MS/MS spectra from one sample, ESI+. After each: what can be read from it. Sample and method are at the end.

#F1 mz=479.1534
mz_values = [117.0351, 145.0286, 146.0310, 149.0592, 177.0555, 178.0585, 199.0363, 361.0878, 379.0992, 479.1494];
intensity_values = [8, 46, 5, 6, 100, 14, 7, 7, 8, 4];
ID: C21H28NaO11+; most likely C21H28O11 as [M+Na]+. No structure assigned. Estimated probability 0.97. RT = 5.7 min.
Peaks: m/z 479.1494 C21H28NaO11+ precursor; m/z 379.0992 C16H20NaO9+; m/z 199.0363 C10H8NaO3+; m/z 177.0555 C10H9O3+; m/z 149.0592 C9H9O2+; m/z 145.0286 C9H5O2+

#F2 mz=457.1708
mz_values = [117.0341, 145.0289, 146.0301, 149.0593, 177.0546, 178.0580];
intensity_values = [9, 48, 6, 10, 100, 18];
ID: Composition C21H29O11+; not identified further. Estimated probability 0.99. RT = 5.7 min.
Peaks: m/z 177.0546 C10H9O3+; m/z 149.0593 C9H9O2+; m/z 145.0289 C9H5O2+; m/z 117.0341 C8H5O+

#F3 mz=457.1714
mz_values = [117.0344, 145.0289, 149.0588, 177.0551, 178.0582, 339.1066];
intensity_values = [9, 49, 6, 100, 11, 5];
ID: C21H29O11+; most likely C21H28O11 as [M+H]+. No structure assigned. Estimated probability 0.90. RT = 5.7 min.
Peaks: m/z 339.1066 C16H19O8+; m/z 177.0551 C10H9O3+; m/z 149.0588 C9H9O2+; m/z 145.0289 C9H5O2+; m/z 117.0344 C8H5O+

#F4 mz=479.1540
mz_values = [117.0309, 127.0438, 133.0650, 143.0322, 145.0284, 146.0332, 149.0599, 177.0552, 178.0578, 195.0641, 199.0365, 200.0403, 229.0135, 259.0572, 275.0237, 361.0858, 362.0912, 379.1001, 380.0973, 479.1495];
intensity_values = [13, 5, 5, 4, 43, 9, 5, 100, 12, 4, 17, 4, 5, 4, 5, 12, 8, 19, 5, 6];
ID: C21H28NaO11+; most likely C21H28O11 as [M+Na]+. No structure assigned. Estimated probability 0.93. RT = 6.0 min.
Peaks: m/z 479.1495 C21H28NaO11+ precursor; m/z 379.1001 C16H20NaO9+; m/z 259.0572 C12H12NaO5+; m/z 199.0365 C10H8NaO3+; m/z 177.0552 C10H9O3+; m/z 149.0599 C9H9O2+; m/z 145.0284 C9H5O2+; m/z 143.0322 C4H8NaO4+; m/z 133.0650 C9H9O+; m/z 117.0309 C6H6NaO+

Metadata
Source: Psychotria gracilenta
Acquired on: impact
Study design: Leaf extracts of several Rubiaceae species (Psychotria, Palicourea, Coussarea) were profiled by LC-MS for metabolite comparison across species. Samples were run at different dilutions with several biological replicates per species.
Preparation in this study: Plant extracts analysed at 10x, 20x or 100x dilution by LC-MS/MS on a Bruker impact QTOF.
This injection: dose: 10x dilution; material: plant extract
Project: Psychotria Plant Extracts
MassIVE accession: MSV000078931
